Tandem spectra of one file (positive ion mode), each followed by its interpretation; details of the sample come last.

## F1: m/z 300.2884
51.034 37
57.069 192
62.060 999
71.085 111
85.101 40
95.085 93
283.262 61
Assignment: Neutral formula C18H37NO2 ([M+H]+); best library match Palmitoylethanolamide, SMILES N(CCO)C(=O)CCCCCCCCCCCCCCC. In shorthand, NAE 16:0. Branching and double-bond position are not determined by this spectrum. It comes off at 16.9 min.
Fragment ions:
  57.069: C4H9+
  62.060: C2H8NO+
  71.085: C5H11+
  85.101: C6H13+
  95.085: C7H11+

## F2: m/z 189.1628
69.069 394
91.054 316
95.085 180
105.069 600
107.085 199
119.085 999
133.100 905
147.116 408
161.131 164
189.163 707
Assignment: The ion is C14H21+. It comes off at 15.7 min.
Fragment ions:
  69.069: C5H9+
  91.054: C7H7+ (C7H14 lost)
  95.085: C7H11+ (C7H10 lost)
  105.069: C8H9+ (C6H12 lost)
  107.085: C8H11+ (C6H10 lost)
  119.085: C9H11+ (C5H10 lost)
  133.100: C10H13+ (C4H8 lost)
  147.116: C11H15+ (C3H6 lost)
  161.131: C12H17+ (C2H4 lost)
  189.163: C14H21+ precursor

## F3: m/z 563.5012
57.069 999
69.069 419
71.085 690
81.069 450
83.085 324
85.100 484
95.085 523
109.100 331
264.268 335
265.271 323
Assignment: Likely formula C36H68O5 ([M+H-H2O]+, ion C36H67O4+). It comes off at 16.7 min.
Fragment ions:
  57.069: C4H9+
  69.069: C5H9+
  71.085: C5H11+
  81.069: C6H9+
  83.085: C6H11+
  85.100: C6H13+
  95.085: C7H11+
  109.100: C8H13+

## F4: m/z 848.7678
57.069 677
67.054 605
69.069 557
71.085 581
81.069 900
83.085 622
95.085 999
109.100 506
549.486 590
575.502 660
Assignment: [M+NH4]+ of TG 50:2, C53H98O6 (rule-based lipid annotation). Sum composition; the individual chains are not resolved. It comes off at 16.4 min.
Fragment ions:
  57.069: C4H9+
  67.054: C5H7+
  69.069: C5H9+
  71.085: C5H11+
  81.069: C6H9+
  83.085: C6H11+
  95.085: C7H11+
  109.100: C8H13+

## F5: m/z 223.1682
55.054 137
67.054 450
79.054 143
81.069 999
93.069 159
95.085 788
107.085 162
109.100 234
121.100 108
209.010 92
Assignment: The ion is C14H23O2+. It comes off at 15.6 min.
Fragment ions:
  55.054: C4H7+
  67.054: C5H7+
  79.054: C6H7+
  81.069: C6H9+
  93.069: C7H9+
  95.085: C7H11+
  107.085: C8H11+
  109.100: C8H13+
  121.100: C9H13+

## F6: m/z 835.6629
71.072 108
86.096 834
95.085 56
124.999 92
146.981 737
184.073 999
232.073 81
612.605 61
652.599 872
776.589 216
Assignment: The ion is C47H93N2NaO6P+. It comes off at 15.7 min.
Fragment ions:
  86.096: C5H12N+
  95.085: C7H11+
  146.981: C2H5NaO4P+
  612.605: C42H78NO+
  652.599: C44H78NO2+
  776.589: C44H84NNaO6P+ (C3H9N lost)

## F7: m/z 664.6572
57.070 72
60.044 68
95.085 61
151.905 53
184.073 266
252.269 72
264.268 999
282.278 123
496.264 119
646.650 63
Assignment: Head-group and chain ions give ceramide: Cer 18:1;O2/25:0, C43H85NO3, [M+H]+. It comes off at 16.9 min.
Fragment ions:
  57.070: C4H9+
  60.044: C2H6NO+
  95.085: C7H11+
  264.268: C18H34N+
  282.278: C18H36NO+

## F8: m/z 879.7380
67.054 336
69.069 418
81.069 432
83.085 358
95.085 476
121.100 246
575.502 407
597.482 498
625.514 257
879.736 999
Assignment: Likely formula C55H100O6 ([M+Na]+, ion C55H100NaO6+). Class: Glycerolipids. It comes off at 17.4 min.
Fragment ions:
  67.054: C5H7+
  69.069: C5H9+
  81.069: C6H9+
  83.085: C6H11+
  95.085: C7H11+
  121.100: C9H13+
  625.514: C41H69O4+
  879.736: C55H100NaO6+ precursor

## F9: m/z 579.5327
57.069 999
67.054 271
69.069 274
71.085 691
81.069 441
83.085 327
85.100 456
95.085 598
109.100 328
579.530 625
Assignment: The ion is C37H71O4+. It comes off at 16.7 min.
Fragment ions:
  57.069: C4H9+
  67.054: C5H7+
  69.069: C5H9+
  71.085: C5H11+
  81.069: C6H9+
  83.085: C6H11+
  85.100: C6H13+
  95.085: C7H11+
  109.100: C8H13+
  579.530: C37H71O4+ precursor

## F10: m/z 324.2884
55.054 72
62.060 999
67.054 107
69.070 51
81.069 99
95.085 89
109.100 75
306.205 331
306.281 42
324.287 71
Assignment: Level 3: NAE 18:2 | C20H37NO2 | [M+H]+. The chain is known only by its carbons and double bonds. It comes off at 16.2 min.
Fragment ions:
  55.054: C4H7+
  62.060: C2H8NO+
  67.054: C5H7+
  69.070: C5H9+
  81.069: C6H9+
  95.085: C7H11+
  109.100: C8H13+
  324.287: C20H38NO2+ precursor

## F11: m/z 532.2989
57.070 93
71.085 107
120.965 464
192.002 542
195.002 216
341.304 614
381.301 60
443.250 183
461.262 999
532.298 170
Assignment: Likely formula C24H48NO8P ([M+Na]+, ion C24H48NNaO8P+). Class: Glycerophospholipids. It comes off at 15.6 min.
Fragment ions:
  57.070: C4H9+
  71.085: C5H11+
  192.002: C3H8NNaO5P+
  195.002: C3H9NaO6P+
  443.250: C21H41NaO6P+ (C3H7NO2 lost)
  461.262: C23H42O7P+ (CH6NNaO lost)
  532.298: C24H48NNaO8P+ precursor
Chance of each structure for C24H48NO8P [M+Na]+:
  CCCCCCCCCCCCCCCCCC(=O)OCC(O)COP(=O)(O)OCCNC=O (in silico): 20%
  not listed: 80%

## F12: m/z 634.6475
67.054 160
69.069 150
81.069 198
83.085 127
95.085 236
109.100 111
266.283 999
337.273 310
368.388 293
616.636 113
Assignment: The ion is C42H84NO2+. It comes off at 15.9 min.
Fragment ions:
  67.054: C5H7+
  69.069: C5H9+
  81.069: C6H9+
  83.085: C6H11+
  95.085: C7H11+
  109.100: C8H13+
  266.283: C18H36N+
  616.636: C42H82NO+ (H2O lost)

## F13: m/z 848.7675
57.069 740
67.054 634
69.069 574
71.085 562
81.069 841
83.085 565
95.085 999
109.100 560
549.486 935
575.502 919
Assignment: [M+NH4]+ of TG 50:2, C53H98O6 (rule-based lipid annotation). Only the total of carbons and double bonds is known. It comes off at 16.0 min.
Fragment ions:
  57.069: C4H9+
  67.054: C5H7+
  69.069: C5H9+
  71.085: C5H11+
  81.069: C6H9+
  83.085: C6H11+
  95.085: C7H11+
  109.100: C8H13+

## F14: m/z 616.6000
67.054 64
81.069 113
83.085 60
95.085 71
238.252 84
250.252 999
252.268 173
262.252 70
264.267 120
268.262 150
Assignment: Likely formula C41H79NO3 ([M+H-H2O]+, ion C41H78NO2+). It comes off at 16.7 min.
Fragment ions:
  67.054: C5H7+
  81.069: C6H9+
  83.085: C6H11+
  95.085: C7H11+
  250.252: C17H32N+
  252.268: C17H34N+
  264.267: C18H34N+
  268.262: C17H34NO+

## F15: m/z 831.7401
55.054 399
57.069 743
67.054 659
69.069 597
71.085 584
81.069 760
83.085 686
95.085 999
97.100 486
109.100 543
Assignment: Tentative composition C53H99O6+. It comes off at 16.7 min.
Fragment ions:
  55.054: C4H7+
  57.069: C4H9+
  67.054: C5H7+
  69.069: C5H9+
  71.085: C5H11+
  81.069: C6H9+
  83.085: C6H11+
  95.085: C7H11+
  97.100: C7H13+
  109.100: C8H13+

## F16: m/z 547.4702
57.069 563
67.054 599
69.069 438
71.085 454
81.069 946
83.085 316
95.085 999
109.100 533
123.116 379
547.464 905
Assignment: Level 4: C35H63O4+. It comes off at 15.6 min.
Fragment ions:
  57.069: C4H9+
  67.054: C5H7+
  69.069: C5H9+
  71.085: C5H11+
  81.069: C6H9+
  83.085: C6H11+
  95.085: C7H11+
  109.100: C8H13+
  123.116: C9H15+
  547.464: C35H63O4+ precursor

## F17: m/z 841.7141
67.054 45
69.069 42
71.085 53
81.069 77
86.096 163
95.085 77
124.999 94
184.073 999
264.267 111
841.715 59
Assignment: Level 3: SM 44:2;O2 | C49H97N2O6P | [M+H]+. Only the total of carbons and double bonds is known. It comes off at 16.4 min.
Fragment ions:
  67.054: C5H7+
  69.069: C5H9+
  71.085: C5H11+
  81.069: C6H9+
  86.096: C5H12N+
  95.085: C7H11+
  124.999: C2H6O4P+
  184.073: C5H15NO4P+
  264.267: C18H34N+
  841.715: C49H98N2O6P+ precursor

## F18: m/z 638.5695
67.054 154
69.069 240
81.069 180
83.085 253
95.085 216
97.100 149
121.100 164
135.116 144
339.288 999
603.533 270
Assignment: Lipid: DG 18:1_18:1 (C39H72O5, [M+NH4]+). It comes off at 16.4 min.
Fragment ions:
  67.054: C5H7+
  69.069: C5H9+
  81.069: C6H9+
  83.085: C6H11+
  95.085: C7H11+
  97.100: C7H13+
  121.100: C9H13+
  135.116: C10H15+
  339.288: C21H39O3+

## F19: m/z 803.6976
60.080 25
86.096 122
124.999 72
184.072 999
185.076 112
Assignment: Level 3: SM 41:0;O2 | C46H95N2O6P | [M+H]+. Only the total of carbons and double bonds is known. It comes off at 15.8 min.
Fragment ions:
  86.096: C5H12N+
  124.999: C2H6O4P+
  184.072: C5H15NO4P+

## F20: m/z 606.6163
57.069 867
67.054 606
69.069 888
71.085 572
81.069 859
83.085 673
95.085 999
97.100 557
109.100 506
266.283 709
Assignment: The ion is C40H80NO2+. It comes off at 16.4 min.
Fragment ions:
  57.069: C4H9+
  67.054: C5H7+
  69.069: C5H9+
  71.085: C5H11+
  81.069: C6H9+
  83.085: C6H11+
  95.085: C7H11+
  97.100: C7H13+
  109.100: C8H13+
  266.283: C18H36N+

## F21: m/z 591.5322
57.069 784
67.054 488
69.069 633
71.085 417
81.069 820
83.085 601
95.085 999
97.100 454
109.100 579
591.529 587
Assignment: The ion is C38H71O4+. It comes off at 17.0 min.
Fragment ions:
  57.069: C4H9+
  67.054: C5H7+
  69.069: C5H9+
  71.085: C5H11+
  81.069: C6H9+
  83.085: C6H11+
  95.085: C7H11+
  97.100: C7H13+
  109.100: C8H13+
  591.529: C38H71O4+ precursor

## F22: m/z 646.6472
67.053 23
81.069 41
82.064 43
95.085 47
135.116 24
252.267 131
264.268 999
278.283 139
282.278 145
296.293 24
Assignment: Cer 18:1;O2/25:0, C43H85NO3, [M+H-H2O]+; ceramide by its class-specific fragments. It comes off at 16.6 min.
Fragment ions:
  81.069: C6H9+
  82.064: C5H8N+
  95.085: C7H11+
  252.267: C17H34N+
  264.268: C18H34N+

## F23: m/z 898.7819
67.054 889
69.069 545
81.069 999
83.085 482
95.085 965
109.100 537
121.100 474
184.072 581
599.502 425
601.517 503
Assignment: Level 4: C57H104NO6+. It comes off at 15.8 min.
Fragment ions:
  67.054: C5H7+
  69.069: C5H9+
  81.069: C6H9+
  83.085: C6H11+
  95.085: C7H11+
  109.100: C8H13+
  121.100: C9H13+
  184.072: C9H12O4+•

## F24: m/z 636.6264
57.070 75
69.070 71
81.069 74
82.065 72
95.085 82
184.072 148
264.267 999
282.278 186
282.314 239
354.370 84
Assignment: Fragments are those of a ceramide. Mass fits Cer 18:1;O2/23:0, C41H81NO3, as [M+H]+. Double-bond positions are not determined. It comes off at 17.1 min.
Fragment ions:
  57.070: C4H9+
  69.070: C5H9+
  81.069: C6H9+
  82.065: C5H8N+
  95.085: C7H11+
  264.267: C18H34N+
  282.278: C18H36NO+
  282.314: C19H40N+
  354.370: C23H48NO+

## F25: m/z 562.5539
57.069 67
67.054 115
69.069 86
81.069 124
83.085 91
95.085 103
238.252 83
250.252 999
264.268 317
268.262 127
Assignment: Cer 37:1;O2, C37H73NO3, [M+H-H2O]+; ceramide by its class-specific fragments. It comes off at 16.8 min.
Fragment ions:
  57.069: C4H9+
  67.054: C5H7+
  69.069: C5H9+
  81.069: C6H9+
  83.085: C6H11+
  95.085: C7H11+
  238.252: C16H32N+
  250.252: C17H32N+
  268.262: C17H34NO+

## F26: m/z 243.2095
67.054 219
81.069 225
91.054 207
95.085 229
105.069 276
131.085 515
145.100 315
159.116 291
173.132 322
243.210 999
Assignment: The ion is C18H27+. It comes off at 15.6 min.
Fragment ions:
  67.054: C5H7+
  81.069: C6H9+
  91.054: C7H7+
  95.085: C7H11+
  105.069: C8H9+
  131.085: C10H11+
  145.100: C11H13+ (C7H14 lost)
  159.116: C12H15+ (C6H12 lost)
  173.132: C13H17+ (C5H10 lost)
  243.210: C18H27+ precursor

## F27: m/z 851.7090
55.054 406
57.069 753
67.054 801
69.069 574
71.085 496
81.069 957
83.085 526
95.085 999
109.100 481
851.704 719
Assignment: Likely formula C53H96O6 ([M+Na]+, ion C53H96NaO6+). It comes off at 17.4 min.
Fragment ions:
  55.054: C4H7+
  57.069: C4H9+
  67.054: C5H7+
  69.069: C5H9+
  71.085: C5H11+
  81.069: C6H9+
  83.085: C6H11+
  95.085: C7H11+
  109.100: C8H13+
  851.704: C53H96NaO6+ precursor

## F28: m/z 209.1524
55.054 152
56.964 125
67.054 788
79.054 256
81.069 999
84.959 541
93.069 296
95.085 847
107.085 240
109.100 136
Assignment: The ion is C13H21O2+. It comes off at 15.6 min.
Fragment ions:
  55.054: C4H7+
  67.054: C5H7+
  79.054: C6H7+
  81.069: C6H9+
  93.069: C7H9+
  95.085: C7H11+
  107.085: C8H11+
  109.100: C8H13+

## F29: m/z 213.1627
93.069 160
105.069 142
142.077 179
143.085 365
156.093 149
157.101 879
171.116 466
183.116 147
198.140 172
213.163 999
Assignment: The ion is C16H21+. It comes off at 15.6 min.
Fragment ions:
  93.069: C7H9+
  105.069: C8H9+
  142.077: C11H10+•
  143.085: C11H11+ (C5H10 lost)
  156.093: C12H12+•
  157.101: C12H13+ (C4H8 lost)
  171.116: C13H15+ (C3H6 lost)
  183.116: C14H15+ (C2H6 lost)
  198.140: C15H18+•
  213.163: C16H21+ precursor

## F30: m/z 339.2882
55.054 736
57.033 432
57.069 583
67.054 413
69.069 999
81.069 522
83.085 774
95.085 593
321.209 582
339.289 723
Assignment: Likely formula C21H40O4 ([M+H-H2O]+, ion C21H39O3+). It comes off at 18.7 min.
Fragment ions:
  55.054: C4H7+
  57.033: C3H5O+
  57.069: C4H9+
  67.054: C5H7+
  69.069: C5H9+
  81.069: C6H9+
  83.085: C6H11+
  95.085: C7H11+
  339.289: C21H39O3+ precursor

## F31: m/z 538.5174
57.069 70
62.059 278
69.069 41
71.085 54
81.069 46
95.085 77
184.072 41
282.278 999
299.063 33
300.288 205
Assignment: Likely formula C34H67NO3 ([M+H]+, ion C34H68NO3+). Class: Fatty Acyls. It comes off at 16.8 min.
Fragment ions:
  57.069: C4H9+
  62.059: C2H8NO+
  69.069: C5H9+
  71.085: C5H11+
  81.069: C6H9+
  95.085: C7H11+
  282.278: C18H36NO+
  300.288: C18H38NO2+
Chance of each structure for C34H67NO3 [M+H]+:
  2-(hexadecanoylamino)ethyl hexadecanoate, CCCCCCCCCCCCCCCC(=O)NCCOC(=O)CCCCCCCCCCCCCCC: 28%
  N-hexadecanoyl-N-(2-hydroxyethyl)hexadecanamide, CCCCCCCCCCCCCCCC(=O)N(CCO)C(=O)CCCCCCCCCCCCCCC: 18%
  2-(2-heptylnonanoylamino)ethyl 2-hexyldecanoate, CCCCCCCCC(CCCCCC)C(=O)OCCNC(=O)C(CCCCCCC)CCCCCCC: 4%
  not listed: 50%

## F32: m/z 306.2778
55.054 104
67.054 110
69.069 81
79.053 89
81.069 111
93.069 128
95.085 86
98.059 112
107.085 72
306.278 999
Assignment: The ion is C20H36NO+. It comes off at 16.5 min.
Fragment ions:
  55.054: C4H7+
  67.054: C5H7+
  69.069: C5H9+
  79.053: C6H7+
  81.069: C6H9+
  93.069: C7H9+
  95.085: C7H11+
  98.059: C5H8NO+
  107.085: C8H11+
  306.278: C20H36NO+ precursor

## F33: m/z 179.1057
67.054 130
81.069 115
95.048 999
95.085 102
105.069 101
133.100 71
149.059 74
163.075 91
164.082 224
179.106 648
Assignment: The ion is C11H15O2+. It comes off at 16.8 min.
Fragment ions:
  67.054: C5H7+
  81.069: C6H9+ (C5H6O2 lost)
  95.048: C6H7O+ (C5H8O lost)
  95.085: C7H11+ (C4H4O2 lost)
  105.069: C8H9+ (C3H6O2 lost)
  133.100: C10H13+ (CH2O2 lost)
  149.059: C9H9O2+ (C2H6 lost)
  163.075: C10H11O2+ (CH4 lost)
  164.082: C10H12O2+•
  179.106: C11H15O2+ precursor

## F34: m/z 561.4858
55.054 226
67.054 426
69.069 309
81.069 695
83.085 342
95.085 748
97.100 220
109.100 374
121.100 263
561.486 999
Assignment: The ion is C36H65O4+. It comes off at 15.5 min.
Fragment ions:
  55.054: C4H7+
  67.054: C5H7+
  69.069: C5H9+
  81.069: C6H9+
  83.085: C6H11+
  95.085: C7H11+
  97.100: C7H13+
  109.100: C8H13+
  121.100: C9H13+
  561.486: C36H65O4+ precursor

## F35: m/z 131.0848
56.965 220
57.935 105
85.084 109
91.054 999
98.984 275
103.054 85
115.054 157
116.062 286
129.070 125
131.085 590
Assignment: The ion is C10H11+. It comes off at 15.6 min.
Fragment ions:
  91.054: C7H7+ (C3H4 lost)
  103.054: C8H7+ (C2H4 lost)
  115.054: C9H7+ (CH4 lost)
  116.062: C9H8+•
  131.085: C10H11+ precursor

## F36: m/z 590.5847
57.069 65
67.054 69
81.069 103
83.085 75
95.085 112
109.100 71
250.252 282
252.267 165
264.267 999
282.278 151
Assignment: Lipid: Cer 18:1;O2/21:0 (C39H77NO3, [M+H-H2O]+). It comes off at 16.0 min.
Fragment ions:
  57.069: C4H9+
  67.054: C5H7+
  81.069: C6H9+
  83.085: C6H11+
  95.085: C7H11+
  109.100: C8H13+
  250.252: C17H32N+
  252.267: C17H34N+
  264.267: C18H34N+
  282.278: C18H36NO+

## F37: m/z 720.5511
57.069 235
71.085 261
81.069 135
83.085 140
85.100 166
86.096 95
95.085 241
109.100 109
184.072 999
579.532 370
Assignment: The ion is C39H79NO8P+. It comes off at 16.7 min.
Fragment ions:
  57.069: C4H9+
  71.085: C5H11+
  81.069: C6H9+
  83.085: C6H11+
  85.100: C6H13+
  86.096: C5H12N+
  95.085: C7H11+
  109.100: C8H13+
  184.072: C5H15NO4P+
  579.532: C37H71O4+

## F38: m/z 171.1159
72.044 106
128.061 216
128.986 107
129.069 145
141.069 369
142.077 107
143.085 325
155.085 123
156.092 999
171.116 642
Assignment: The ion is C13H15+. It comes off at 15.6 min.
Fragment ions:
  128.061: C10H8+•
  129.069: C10H9+ (C3H6 lost)
  141.069: C11H9+ (C2H6 lost)
  142.077: C11H10+•
  143.085: C11H11+ (C2H4 lost)
  155.085: C12H11+ (CH4 lost)
  156.092: C12H12+•
  171.116: C13H15+ precursor

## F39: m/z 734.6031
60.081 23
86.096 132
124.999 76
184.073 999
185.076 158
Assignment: [M+H]+ of PC O-33:0, C41H84NO7P (rule-based lipid annotation). Sum composition; the individual chains are not resolved. It comes off at 17.1 min.
Fragment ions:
  86.096: C5H12N+
  124.999: C2H6O4P+
  184.073: C5H15NO4P+

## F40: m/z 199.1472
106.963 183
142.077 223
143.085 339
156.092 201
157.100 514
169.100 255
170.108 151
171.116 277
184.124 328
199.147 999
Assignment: The ion is C15H19+. It comes off at 15.6 min.
Fragment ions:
  142.077: C11H10+•
  143.085: C11H11+ (C4H8 lost)
  156.092: C12H12+•
  157.100: C12H13+ (C3H6 lost)
  169.100: C13H13+ (C2H6 lost)
  170.108: C13H14+•
  171.116: C13H15+ (C2H4 lost)
  184.124: C14H16+•
  199.147: C15H19+ precursor

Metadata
MS platform: Orbitrap Fusion Lumos
Study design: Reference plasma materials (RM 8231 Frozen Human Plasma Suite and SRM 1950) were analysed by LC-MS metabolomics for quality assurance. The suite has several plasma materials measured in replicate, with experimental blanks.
Method: C18 HSS T3, positive mode
Run type: blank
Data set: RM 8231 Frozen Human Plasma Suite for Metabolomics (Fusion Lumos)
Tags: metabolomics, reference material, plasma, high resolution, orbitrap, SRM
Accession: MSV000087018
